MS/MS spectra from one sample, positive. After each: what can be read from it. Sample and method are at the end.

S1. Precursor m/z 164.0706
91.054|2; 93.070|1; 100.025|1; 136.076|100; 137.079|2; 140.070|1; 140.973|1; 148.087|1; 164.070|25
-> The ion is C9H10NO2+. Eluted at 3.1 min.
Assigned peaks: m/z 136.076 C8H10NO+ (CO lost) | m/z 164.070 precursor

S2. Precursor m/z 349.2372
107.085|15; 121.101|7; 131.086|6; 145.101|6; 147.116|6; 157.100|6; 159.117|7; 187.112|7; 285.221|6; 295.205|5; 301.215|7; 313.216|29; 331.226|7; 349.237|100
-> C21H33O4+; most likely C21H32O4 as [M+H]+. No structure assigned. Eluted at 3.5 min.
Assigned peaks: m/z 107.085 C8H11+ | m/z 121.101 C9H13+ | m/z 131.086 C10H11+ | m/z 145.101 C11H13+ | m/z 147.116 C11H15+ | m/z 159.117 C12H15+ (C9H18O4 lost) | m/z 187.112 C13H15O+ (C8H18O3 lost) | m/z 285.221 C20H29O+ (CH2O2 + H2O lost) | m/z 295.205 C21H27O+ (3 H2O lost) | m/z 301.215 C20H29O2+ (CH4O2 lost) | m/z 313.216 C21H29O2+ (2 H2O lost) | m/z 331.226 C21H31O3+ (H2O lost) | m/z 349.237 precursor
Ranked candidates for C21H32O4 [M+H]+: Alfadolone, CC12CC(=O)C3C(CCC4CC(O)CCC43C)C1CCC2C(=O)CO 0.35 | CC1(O)CCC2C(CCC3C2C(=O)CC2(C)C(C(=O)CO)CCC32)C1 0.13 | CC(=O)C1(O)CCC2C3CCC4CC(O)CCC4(C)C3C(=O)CC21C 0.12 | CC(=O)C1CCC2C3CCC4CC(O)C(O)CC4(C)C3C(=O)CC12C 0.08 | CC(=O)C1CCC2C1(C)CCC1C23CCC2(O)CC(O)CCC12CO3 0.07 | none of these 0.25

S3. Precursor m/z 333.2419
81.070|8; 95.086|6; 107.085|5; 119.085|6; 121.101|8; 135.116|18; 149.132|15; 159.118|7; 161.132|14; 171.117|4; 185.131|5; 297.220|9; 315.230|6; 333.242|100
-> The ion is C21H33O3+. Eluted at 3.5 min.
Assigned peaks: m/z 81.070 C6H9+ | m/z 95.086 C7H11+ | m/z 107.085 C8H11+ | m/z 119.085 C9H11+ | m/z 121.101 C9H13+ | m/z 135.116 C10H15+ (C11H18O3 lost) | m/z 149.132 C11H17+ (C10H16O3 lost) | m/z 159.118 C12H15+ (C9H18O3 lost) | m/z 161.132 C12H17+ (C9H16O3 lost) | m/z 171.117 C13H15+ (C8H18O3 lost) | m/z 333.242 precursor

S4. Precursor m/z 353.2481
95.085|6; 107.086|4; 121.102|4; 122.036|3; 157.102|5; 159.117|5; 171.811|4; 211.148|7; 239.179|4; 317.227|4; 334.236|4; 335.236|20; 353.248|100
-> Tentative composition C24H33O2+. Eluted at 3.9 min.
Assigned peaks: m/z 95.085 C7H11+ | m/z 107.086 C8H11+ | m/z 121.102 C9H13+ | m/z 122.036 C7H6O2+• | m/z 157.102 C12H13+ (C12H20O2 lost) | m/z 159.117 C12H15+ (C12H18O2 lost) | m/z 211.148 C16H19+ (C8H14O2 lost) | m/z 239.179 C18H23+ (C6H10O2 lost) | m/z 317.227 C24H29+ (2 H2O lost) | m/z 335.236 C24H31O+ (H2O lost) | m/z 353.248 precursor

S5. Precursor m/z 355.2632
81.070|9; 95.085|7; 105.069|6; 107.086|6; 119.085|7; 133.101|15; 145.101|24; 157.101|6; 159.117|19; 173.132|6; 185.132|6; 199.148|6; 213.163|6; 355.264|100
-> The ion is C24H35O2+. Likely class: Steroids and steroid derivatives. Eluted at 4.1 min.
Assigned peaks: m/z 81.070 C6H9+ | m/z 95.085 C7H11+ | m/z 105.069 C8H9+ | m/z 107.086 C8H11+ | m/z 119.085 C9H11+ | m/z 133.101 C10H13+ | m/z 145.101 C11H13+ | m/z 157.101 C12H13+ (C12H22O2 lost) | m/z 159.117 C12H15+ (C12H20O2 lost) | m/z 173.132 C13H17+ (C11H18O2 lost) | m/z 185.132 C14H17+ (C10H18O2 lost) | m/z 199.148 C15H19+ (C9H16O2 lost) | m/z 213.163 C16H21+ (C8H14O2 lost) | m/z 355.264 precursor

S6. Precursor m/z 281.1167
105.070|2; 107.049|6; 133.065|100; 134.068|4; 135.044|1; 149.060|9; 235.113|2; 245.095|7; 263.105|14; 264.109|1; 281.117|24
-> The ion is C18H17O3+. Likely class: Furanoid lignans. Eluted at 4.3 min.
Assigned peaks: m/z 107.049 C7H7O+ (C11H10O2 lost) | m/z 133.065 C9H9O+ (C9H8O2 lost) | m/z 149.060 C9H9O2+ (C9H8O lost) | m/z 245.095 C18H13O+ (2 H2O lost) | m/z 263.105 C18H15O2+ (H2O lost) | m/z 281.117 precursor
Ranked candidates for C18H18O4 [M+H-H2O]+: Enterolactone, O=C1OCC(Cc2cccc(O)c2)C1Cc1cccc(O)c1 0.30 | none of these 0.70

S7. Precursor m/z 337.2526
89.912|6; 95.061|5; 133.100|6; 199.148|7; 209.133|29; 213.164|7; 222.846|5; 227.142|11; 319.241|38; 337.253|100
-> The ion is C24H33O+. Eluted at 4.4 min.
Assigned peaks: m/z 199.148 C15H19+ (C9H14O lost) | m/z 209.133 C16H17+ (C8H16O lost) | m/z 213.164 C16H21+ (C8H12O lost) | m/z 227.142 C16H19O+ (C8H14 lost) | m/z 319.241 C24H31+ (H2O lost) | m/z 337.253 precursor

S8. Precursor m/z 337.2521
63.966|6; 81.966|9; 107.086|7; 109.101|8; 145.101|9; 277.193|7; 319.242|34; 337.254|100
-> Tentative composition C24H33O+. Eluted at 4.7 min.
Assigned peaks: m/z 107.086 C8H11+ | m/z 109.101 C8H13+ | m/z 145.101 C11H13+ (C13H20O lost) | m/z 319.242 C24H31+ (H2O lost) | m/z 337.254 precursor

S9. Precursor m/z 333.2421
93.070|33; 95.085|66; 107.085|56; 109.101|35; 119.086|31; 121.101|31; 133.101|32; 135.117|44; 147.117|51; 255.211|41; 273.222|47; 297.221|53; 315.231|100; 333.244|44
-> C21H33O3+; most likely C21H32O3 as [M+H]+. No structure assigned. Eluted at 4.8 min.
Assigned peaks: m/z 93.070 C7H9+ | m/z 95.085 C7H11+ | m/z 107.085 C8H11+ | m/z 109.101 C8H13+ | m/z 119.086 C9H11+ | m/z 121.101 C9H13+ | m/z 133.101 C10H13+ | m/z 135.117 C10H15+ (C11H18O3 lost) | m/z 147.117 C11H15+ (C10H18O3 lost) | m/z 255.211 C19H27+ (C2H6O3 lost) | m/z 297.221 C21H29O+ (2 H2O lost) | m/z 315.231 C21H31O2+ (H2O lost) | m/z 333.244 precursor
Ranked candidates for C21H32O3 [M+H]+: Alfaxalone, CC(=O)C1CCC2C3CCC4CC(O)CCC4(C)C3C(=O)CC12C 0.24 | CC(=O)C1CCC2C3CCC4CCC(O)CC4(C)C3C(=O)CC12C 0.06 | CC(=O)C1CCC2C3CCC4CCCC(O)C4(C)C3C(=O)CC12C 0.05 | CC(=O)C1CCC2C3CCC4CC(O)C(=O)CC4(C)C3CCC12C 0.05 | CC(=O)C1CCC2(C)C(CCC3C4CCC(=O)OC4(C)CCC32)C1 (in silico) 0.03 | none of these 0.57

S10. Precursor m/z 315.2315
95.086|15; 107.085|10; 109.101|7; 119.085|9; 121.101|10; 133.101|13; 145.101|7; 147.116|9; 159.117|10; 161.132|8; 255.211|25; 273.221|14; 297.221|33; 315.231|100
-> The ion is C21H31O2+. Likely class: Steroids and steroid derivatives. Eluted at 4.8 min.
Assigned peaks: m/z 95.086 C7H11+ | m/z 107.085 C8H11+ | m/z 109.101 C8H13+ | m/z 119.085 C9H11+ (C12H20O2 lost) | m/z 121.101 C9H13+ (C12H18O2 lost) | m/z 133.101 C10H13+ (C11H18O2 lost) | m/z 145.101 C11H13+ (C10H18O2 lost) | m/z 147.116 C11H15+ (C10H16O2 lost) | m/z 159.117 C12H15+ (C9H16O2 lost) | m/z 161.132 C12H17+ (C9H14O2 lost) | m/z 255.211 C19H27+ (C2H4O2 lost) | m/z 273.221 C19H29O+ (C2H2O lost) | m/z 297.221 C21H29O+ (H2O lost) | m/z 315.231 precursor

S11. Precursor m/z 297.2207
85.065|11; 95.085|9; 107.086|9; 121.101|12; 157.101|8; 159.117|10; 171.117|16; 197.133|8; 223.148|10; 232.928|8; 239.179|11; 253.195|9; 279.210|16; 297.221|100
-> The ion is C21H29O+. Likely class: Steroids and steroid derivatives. Eluted at 4.8 min.
Assigned peaks: m/z 85.065 C5H9O+ | m/z 95.085 C7H11+ | m/z 107.086 C8H11+ (C13H18O lost) | m/z 121.101 C9H13+ (C12H16O lost) | m/z 157.101 C12H13+ (C9H16O lost) | m/z 159.117 C12H15+ (C9H14O lost) | m/z 171.117 C13H15+ (C8H14O lost) | m/z 197.133 C15H17+ (C6H12O lost) | m/z 223.148 C17H19+ (C4H10O lost) | m/z 239.179 C18H23+ (C3H6O lost) | m/z 253.195 C19H25+ (C2H4O lost) | m/z 279.210 C21H27+ (H2O lost) | m/z 297.221 precursor

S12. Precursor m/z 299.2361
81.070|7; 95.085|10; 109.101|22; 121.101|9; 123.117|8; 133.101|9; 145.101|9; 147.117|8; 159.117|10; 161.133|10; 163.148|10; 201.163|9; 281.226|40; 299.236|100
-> The ion is C21H31O+. Eluted at 4.9 min.
Assigned peaks: m/z 81.070 C6H9+ | m/z 95.085 C7H11+ | m/z 109.101 C8H13+ (C13H18O lost) | m/z 121.101 C9H13+ (C12H18O lost) | m/z 123.117 C9H15+ (C12H16O lost) | m/z 133.101 C10H13+ (C11H18O lost) | m/z 145.101 C11H13+ (C10H18O lost) | m/z 147.117 C11H15+ (C10H16O lost) | m/z 159.117 C12H15+ (C9H16O lost) | m/z 161.133 C12H17+ (C9H14O lost) | m/z 163.148 C12H19+ (C9H12O lost) | m/z 201.163 C15H21+ (C6H10O lost) | m/z 281.226 C21H29+ (H2O lost) | m/z 299.236 precursor
Ranked candidates for C21H32O2 [M+H-H2O]+: 5beta-pregnan-3,20-dione, CC(=O)C1CCC2C3CCC4CC(=O)CCC4(C)C3CCC12C 0.36 | none of these 0.64

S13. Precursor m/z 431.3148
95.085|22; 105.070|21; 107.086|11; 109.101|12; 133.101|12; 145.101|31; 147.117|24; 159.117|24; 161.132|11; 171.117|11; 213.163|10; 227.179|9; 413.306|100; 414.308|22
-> The ion is C27H43O4+. Eluted at 5.0 min.
Assigned peaks: m/z 95.085 C7H11+ | m/z 105.070 C8H9+ | m/z 107.086 C8H11+ | m/z 109.101 C8H13+ | m/z 133.101 C10H13+ | m/z 145.101 C11H13+ | m/z 147.117 C11H15+ | m/z 159.117 C12H15+ | m/z 161.132 C12H17+ | m/z 171.117 C13H15+ | m/z 213.163 C16H21+ | m/z 227.179 C17H23+ | m/z 413.306 C27H41O3+ (H2O lost)

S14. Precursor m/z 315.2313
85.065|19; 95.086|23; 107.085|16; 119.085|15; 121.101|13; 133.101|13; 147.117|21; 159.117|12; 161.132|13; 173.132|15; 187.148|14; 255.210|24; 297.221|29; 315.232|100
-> The ion is C21H31O2+. Eluted at 5.0 min.
Assigned peaks: m/z 85.065 C5H9O+ | m/z 95.086 C7H11+ | m/z 107.085 C8H11+ | m/z 119.085 C9H11+ (C12H20O2 lost) | m/z 121.101 C9H13+ (C12H18O2 lost) | m/z 133.101 C10H13+ (C11H18O2 lost) | m/z 147.117 C11H15+ (C10H16O2 lost) | m/z 159.117 C12H15+ (C9H16O2 lost) | m/z 161.132 C12H17+ (C9H14O2 lost) | m/z 173.132 C13H17+ (C8H14O2 lost) | m/z 187.148 C14H19+ (C7H12O2 lost) | m/z 255.210 C19H27+ (C2H4O2 lost) | m/z 297.221 C21H29O+ (H2O lost) | m/z 315.232 precursor

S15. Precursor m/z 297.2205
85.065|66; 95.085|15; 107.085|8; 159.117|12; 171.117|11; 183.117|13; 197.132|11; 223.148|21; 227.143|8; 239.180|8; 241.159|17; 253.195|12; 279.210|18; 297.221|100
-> The ion is C21H29O+. Eluted at 5.1 min.
Assigned peaks: m/z 85.065 C5H9O+ | m/z 95.085 C7H11+ | m/z 107.085 C8H11+ (C13H18O lost) | m/z 159.117 C12H15+ (C9H14O lost) | m/z 171.117 C13H15+ (C8H14O lost) | m/z 183.117 C14H15+ (C7H14O lost) | m/z 197.132 C15H17+ (C6H12O lost) | m/z 223.148 C17H19+ (C4H10O lost) | m/z 227.143 C16H19O+ (C5H10 lost) | m/z 239.180 C18H23+ (C3H6O lost) | m/z 241.159 C17H21O+ (C4H8 lost) | m/z 253.195 C19H25+ (C2H4O lost) | m/z 279.210 C21H27+ (H2O lost) | m/z 297.221 precursor

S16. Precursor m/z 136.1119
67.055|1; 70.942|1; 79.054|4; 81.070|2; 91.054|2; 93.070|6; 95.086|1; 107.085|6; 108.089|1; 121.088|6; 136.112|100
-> The ion is C9H14N+. Eluted at 5.1 min.
Assigned peaks: m/z 67.055 C5H7+ (C4H7N lost) | m/z 79.054 C6H7+ (C3H7N lost) | m/z 81.070 C6H9+ (C3H5N lost) | m/z 91.054 C7H7+ (C2H7N lost) | m/z 93.070 C7H9+ (C2H5N lost) | m/z 95.086 C7H11+ (C2H3N lost) | m/z 107.085 C8H11+ (CH3N lost) | m/z 121.088 C8H11N+• | m/z 136.112 precursor

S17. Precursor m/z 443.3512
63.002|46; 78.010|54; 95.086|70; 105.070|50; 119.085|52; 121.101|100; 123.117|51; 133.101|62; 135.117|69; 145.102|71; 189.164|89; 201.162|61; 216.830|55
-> The ion is C29H47O3+. Eluted at 5.3 min.
Assigned peaks: m/z 95.086 C7H11+ | m/z 105.070 C8H9+ | m/z 119.085 C9H11+ | m/z 121.101 C9H13+ | m/z 123.117 C9H15+ | m/z 133.101 C10H13+ | m/z 135.117 C10H15+ | m/z 145.102 C11H13+ | m/z 189.164 C14H21+
Ranked candidates for C29H46O3 [M+H]+: CC(=O)C1CCC2(C=O)CCC3(C)C(CCC4C5(C)CCC(O)C(C)(C)C5CCC43C)C12 0.07 | CC1CCC23COC4(CCC5C6(C)CCC(O)C(C)(C)C6CCC5(C)C4(C)CC2=O)C3C1 0.04 | none of these 0.89

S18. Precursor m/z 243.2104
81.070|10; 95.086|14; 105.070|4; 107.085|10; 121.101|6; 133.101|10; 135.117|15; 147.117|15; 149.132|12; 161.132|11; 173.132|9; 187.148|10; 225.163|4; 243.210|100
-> The ion is C18H27+. Eluted at 5.3 min.
Assigned peaks: m/z 81.070 C6H9+ (C12H18 lost) | m/z 95.086 C7H11+ (C11H16 lost) | m/z 105.070 C8H9+ (C10H18 lost) | m/z 107.085 C8H11+ (C10H16 lost) | m/z 121.101 C9H13+ (C9H14 lost) | m/z 133.101 C10H13+ (C8H14 lost) | m/z 135.117 C10H15+ (C8H12 lost) | m/z 147.117 C11H15+ (C7H12 lost) | m/z 149.132 C11H17+ (C7H10 lost) | m/z 161.132 C12H17+ (C6H10 lost) | m/z 173.132 C13H17+ (C5H10 lost) | m/z 187.148 C14H19+ (C4H8 lost) | m/z 243.210 precursor

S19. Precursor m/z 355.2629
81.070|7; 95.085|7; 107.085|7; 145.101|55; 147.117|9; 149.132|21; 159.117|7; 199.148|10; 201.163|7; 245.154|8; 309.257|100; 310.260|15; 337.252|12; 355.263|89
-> The ion is C24H35O2+. Likely class: Steroids and steroid derivatives. Eluted at 5.4 min.
Assigned peaks: m/z 81.070 C6H9+ | m/z 95.085 C7H11+ | m/z 107.085 C8H11+ | m/z 145.101 C11H13+ | m/z 147.117 C11H15+ | m/z 149.132 C11H17+ | m/z 159.117 C12H15+ (C12H20O2 lost) | m/z 199.148 C15H19+ (C9H16O2 lost) | m/z 201.163 C15H21+ (C9H14O2 lost) | m/z 245.154 C16H21O2+ (C8H14 lost) | m/z 309.257 C23H33+ (CH2O2 lost) | m/z 337.252 C24H33O+ (H2O lost) | m/z 355.263 precursor

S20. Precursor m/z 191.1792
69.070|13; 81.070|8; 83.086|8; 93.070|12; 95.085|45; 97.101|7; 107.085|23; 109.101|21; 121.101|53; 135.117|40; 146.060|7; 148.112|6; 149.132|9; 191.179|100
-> The ion is C14H23+. Eluted at 5.6 min.
Assigned peaks: m/z 69.070 C5H9+ (C9H14 lost) | m/z 81.070 C6H9+ (C8H14 lost) | m/z 83.086 C6H11+ (C8H12 lost) | m/z 93.070 C7H9+ (C7H14 lost) | m/z 95.085 C7H11+ (C7H12 lost) | m/z 97.101 C7H13+ (C7H10 lost) | m/z 107.085 C8H11+ (C6H12 lost) | m/z 109.101 C8H13+ (C6H10 lost) | m/z 121.101 C9H13+ (C5H10 lost) | m/z 135.117 C10H15+ (C4H8 lost) | m/z 149.132 C11H17+ (C3H6 lost) | m/z 191.179 precursor

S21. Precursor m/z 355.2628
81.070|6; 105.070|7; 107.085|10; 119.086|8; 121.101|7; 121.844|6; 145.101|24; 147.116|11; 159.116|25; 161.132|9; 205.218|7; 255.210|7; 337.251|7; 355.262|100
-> The ion is C24H35O2+. Likely class: Steroids and steroid derivatives. Eluted at 5.6 min.
Assigned peaks: m/z 81.070 C6H9+ | m/z 105.070 C8H9+ | m/z 107.085 C8H11+ | m/z 119.086 C9H11+ | m/z 121.101 C9H13+ | m/z 145.101 C11H13+ | m/z 147.116 C11H15+ | m/z 159.116 C12H15+ (C12H20O2 lost) | m/z 161.132 C12H17+ (C12H18O2 lost) | m/z 255.210 C19H27+ (C5H8O2 lost) | m/z 355.262 precursor

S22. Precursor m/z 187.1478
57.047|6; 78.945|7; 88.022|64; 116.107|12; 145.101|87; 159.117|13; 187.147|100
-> The ion is C14H19+. Eluted at 5.7 min.
Assigned peaks: m/z 145.101 C11H13+ (C3H6 lost) | m/z 159.117 C12H15+ (C2H4 lost) | m/z 187.147 precursor

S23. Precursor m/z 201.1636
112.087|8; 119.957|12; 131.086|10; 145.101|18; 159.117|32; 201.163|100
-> The ion is C15H21+. Eluted at 5.7 min.
Assigned peaks: m/z 131.086 C10H11+ (C5H10 lost) | m/z 145.101 C11H13+ (C4H8 lost) | m/z 159.117 C12H15+ (C3H6 lost) | m/z 201.163 precursor

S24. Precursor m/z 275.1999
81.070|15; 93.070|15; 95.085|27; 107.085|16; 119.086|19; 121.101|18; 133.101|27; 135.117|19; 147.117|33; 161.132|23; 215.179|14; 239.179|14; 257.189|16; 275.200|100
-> The ion is C18H27O2+. Likely class: Fatty Acyls. Eluted at 5.7 min.
Assigned peaks: m/z 81.070 C6H9+ (C12H18O2 lost) | m/z 93.070 C7H9+ (C11H18O2 lost) | m/z 95.085 C7H11+ (C11H16O2 lost) | m/z 107.085 C8H11+ (C10H16O2 lost) | m/z 119.086 C9H11+ (C9H16O2 lost) | m/z 121.101 C9H13+ (C9H14O2 lost) | m/z 133.101 C10H13+ (C8H14O2 lost) | m/z 135.117 C10H15+ (C8H12O2 lost) | m/z 147.117 C11H15+ (C7H12O2 lost) | m/z 161.132 C12H17+ (C6H10O2 lost) | m/z 215.179 C16H23+ (C2H4O2 lost) | m/z 239.179 C18H23+ (2 H2O lost) | m/z 257.189 C18H25O+ (H2O lost) | m/z 275.200 precursor

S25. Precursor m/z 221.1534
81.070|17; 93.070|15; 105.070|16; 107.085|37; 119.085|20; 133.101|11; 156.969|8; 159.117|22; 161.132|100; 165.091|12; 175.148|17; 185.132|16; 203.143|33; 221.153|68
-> C14H21O2+; most likely C14H20O2 as [M+H]+. No structure assigned. Eluted at 5.7 min.
Assigned peaks: m/z 81.070 C6H9+ (C8H12O2 lost) | m/z 93.070 C7H9+ (C7H12O2 lost) | m/z 105.070 C8H9+ (C6H12O2 lost) | m/z 107.085 C8H11+ (C6H10O2 lost) | m/z 119.085 C9H11+ (C5H10O2 lost) | m/z 133.101 C10H13+ (C4H8O2 lost) | m/z 159.117 C12H15+ (C2H6O2 lost) | m/z 161.132 C12H17+ (C2H4O2 lost) | m/z 165.091 C10H13O2+ (C4H8 lost) | m/z 175.148 C13H19+ (CH2O2 lost) | m/z 185.132 C14H17+ (2 H2O lost) | m/z 203.143 C14H19O+ (H2O lost) | m/z 221.153 precursor

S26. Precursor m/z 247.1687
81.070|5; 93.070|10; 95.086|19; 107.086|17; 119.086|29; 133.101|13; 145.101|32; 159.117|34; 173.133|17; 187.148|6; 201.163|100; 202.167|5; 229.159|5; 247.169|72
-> The ion is C16H23O2+. May be an in-source fragment. Eluted at 5.8 min.
Assigned peaks: m/z 81.070 C6H9+ (C10H14O2 lost) | m/z 93.070 C7H9+ (C9H14O2 lost) | m/z 95.086 C7H11+ (C9H12O2 lost) | m/z 107.086 C8H11+ (C8H12O2 lost) | m/z 119.086 C9H11+ (C7H12O2 lost) | m/z 133.101 C10H13+ (C6H10O2 lost) | m/z 145.101 C11H13+ (C5H10O2 lost) | m/z 159.117 C12H15+ (C4H8O2 lost) | m/z 173.133 C13H17+ (C3H6O2 lost) | m/z 187.148 C14H19+ (C2H4O2 lost) | m/z 201.163 C15H21+ (CH2O2 lost) | m/z 229.159 C16H21O+ (H2O lost) | m/z 247.169 precursor

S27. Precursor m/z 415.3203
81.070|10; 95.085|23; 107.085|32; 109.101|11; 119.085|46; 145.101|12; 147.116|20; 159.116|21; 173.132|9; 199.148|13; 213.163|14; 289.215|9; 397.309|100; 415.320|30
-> The ion is C27H43O3+. Likely class: Steroids and steroid derivatives. Eluted at 5.8 min.
Assigned peaks: m/z 81.070 C6H9+ | m/z 95.085 C7H11+ | m/z 107.085 C8H11+ | m/z 109.101 C8H13+ | m/z 119.085 C9H11+ | m/z 145.101 C11H13+ | m/z 147.116 C11H15+ | m/z 159.116 C12H15+ | m/z 173.132 C13H17+ | m/z 199.148 C15H19+ | m/z 213.163 C16H21+ | m/z 289.215 C19H29O2+ (C8H14O lost) | m/z 397.309 C27H41O2+ (H2O lost) | m/z 415.320 precursor

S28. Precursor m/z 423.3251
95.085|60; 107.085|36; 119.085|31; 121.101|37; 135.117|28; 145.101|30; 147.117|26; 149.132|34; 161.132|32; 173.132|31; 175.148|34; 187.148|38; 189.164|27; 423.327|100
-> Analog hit: Ursolic acid | CC1CCC2(C(=O)O)CCC3(C)C(=CCC4C5(C)CCC(O)C(C)(C)C5CCC43C)C2C1C | [M+H-H2O]+ | delta -16.0313 | -CH4. That gives C29H43O2+. Treat the relationship as a lead only. Eluted at 6.0 min.
Assigned peaks: m/z 95.085 C7H11+ | m/z 107.085 C8H11+ | m/z 119.085 C9H11+ | m/z 121.101 C9H13+ | m/z 135.117 C10H15+ | m/z 145.101 C11H13+ | m/z 147.117 C11H15+ | m/z 149.132 C11H17+ | m/z 161.132 C12H17+ | m/z 173.132 C13H17+ | m/z 175.148 C13H19+ | m/z 187.148 C14H19+ | m/z 189.164 C14H21+ | m/z 423.327 precursor

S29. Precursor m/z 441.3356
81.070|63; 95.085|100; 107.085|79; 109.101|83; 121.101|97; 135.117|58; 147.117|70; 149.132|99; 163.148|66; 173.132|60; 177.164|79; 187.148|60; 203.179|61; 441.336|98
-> The ion is C29H45O3+. Eluted at 6.0 min.
Assigned peaks: m/z 81.070 C6H9+ | m/z 95.085 C7H11+ | m/z 107.085 C8H11+ | m/z 109.101 C8H13+ | m/z 121.101 C9H13+ | m/z 135.117 C10H15+ | m/z 147.117 C11H15+ | m/z 149.132 C11H17+ | m/z 163.148 C12H19+ | m/z 173.132 C13H17+ | m/z 177.164 C13H21+ | m/z 187.148 C14H19+ | m/z 203.179 C15H23+ | m/z 441.336 precursor

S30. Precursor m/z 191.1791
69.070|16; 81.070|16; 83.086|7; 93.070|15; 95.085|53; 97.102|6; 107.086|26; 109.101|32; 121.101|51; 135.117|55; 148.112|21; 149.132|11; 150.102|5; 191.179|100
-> The ion is C14H23+. Eluted at 6.0 min.
Assigned peaks: m/z 69.070 C5H9+ (C9H14 lost) | m/z 81.070 C6H9+ (C8H14 lost) | m/z 83.086 C6H11+ (C8H12 lost) | m/z 93.070 C7H9+ (C7H14 lost) | m/z 95.085 C7H11+ (C7H12 lost) | m/z 97.102 C7H13+ (C7H10 lost) | m/z 107.086 C8H11+ (C6H12 lost) | m/z 109.101 C8H13+ (C6H10 lost) | m/z 121.101 C9H13+ (C5H10 lost) | m/z 135.117 C10H15+ (C4H8 lost) | m/z 149.132 C11H17+ (C3H6 lost) | m/z 191.179 precursor

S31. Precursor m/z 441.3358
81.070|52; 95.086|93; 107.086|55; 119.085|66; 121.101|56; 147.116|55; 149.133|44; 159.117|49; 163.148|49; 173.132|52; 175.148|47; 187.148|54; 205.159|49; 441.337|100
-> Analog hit: Asiatic Acid | CC1CCC2(C(=O)O)CCC3(C)C(=CCC4C5(C)CC(O)C(O)C(C)(CO)C5CCC43C)C2C1C | [M+H-H2O]+ | delta -30.0106 | -CH2O. That gives C29H45O3+. Treat the relationship as a lead only. Eluted at 6.2 min.
Assigned peaks: m/z 81.070 C6H9+ | m/z 95.086 C7H11+ | m/z 107.086 C8H11+ | m/z 119.085 C9H11+ | m/z 121.101 C9H13+ | m/z 147.116 C11H15+ | m/z 149.133 C11H17+ | m/z 159.117 C12H15+ | m/z 163.148 C12H19+ | m/z 173.132 C13H17+ | m/z 175.148 C13H19+ | m/z 187.148 C14H19+ | m/z 205.159 C14H21O+ | m/z 441.337 precursor

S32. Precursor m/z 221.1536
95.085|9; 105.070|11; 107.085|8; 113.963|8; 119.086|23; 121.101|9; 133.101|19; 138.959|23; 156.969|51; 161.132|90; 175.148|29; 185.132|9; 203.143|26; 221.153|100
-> The ion is C14H21O2+. Eluted at 6.4 min.
Assigned peaks: m/z 95.085 C7H11+ (C7H10O2 lost) | m/z 105.070 C8H9+ (C6H12O2 lost) | m/z 107.085 C8H11+ (C6H10O2 lost) | m/z 119.086 C9H11+ (C5H10O2 lost) | m/z 121.101 C9H13+ (C5H8O2 lost) | m/z 133.101 C10H13+ (C4H8O2 lost) | m/z 161.132 C12H17+ (C2H4O2 lost) | m/z 175.148 C13H19+ (CH2O2 lost) | m/z 185.132 C14H17+ (2 H2O lost) | m/z 203.143 C14H19O+ (H2O lost) | m/z 221.153 precursor

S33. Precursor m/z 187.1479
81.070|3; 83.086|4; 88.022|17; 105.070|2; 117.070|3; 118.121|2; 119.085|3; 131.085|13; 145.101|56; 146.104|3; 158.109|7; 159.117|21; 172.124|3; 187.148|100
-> The ion is C14H19+. Eluted at 6.4 min.
Assigned peaks: m/z 81.070 C6H9+ (C8H10 lost) | m/z 83.086 C6H11+ (C8H8 lost) | m/z 105.070 C8H9+ (C6H10 lost) | m/z 117.070 C9H9+ (C5H10 lost) | m/z 119.085 C9H11+ (C5H8 lost) | m/z 131.085 C10H11+ (C4H8 lost) | m/z 145.101 C11H13+ (C3H6 lost) | m/z 158.109 C12H14+• | m/z 159.117 C12H15+ (C2H4 lost) | m/z 187.148 precursor

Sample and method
Source: Rattus
Acquired on: Q Exactive
Preparation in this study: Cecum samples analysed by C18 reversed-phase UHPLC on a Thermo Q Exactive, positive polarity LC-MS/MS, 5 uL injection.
Material: cecum
Method: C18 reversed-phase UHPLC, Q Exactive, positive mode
Study: SEED - Rat Cecum
Tags: SEED, CMI, rat, cecum
Accession: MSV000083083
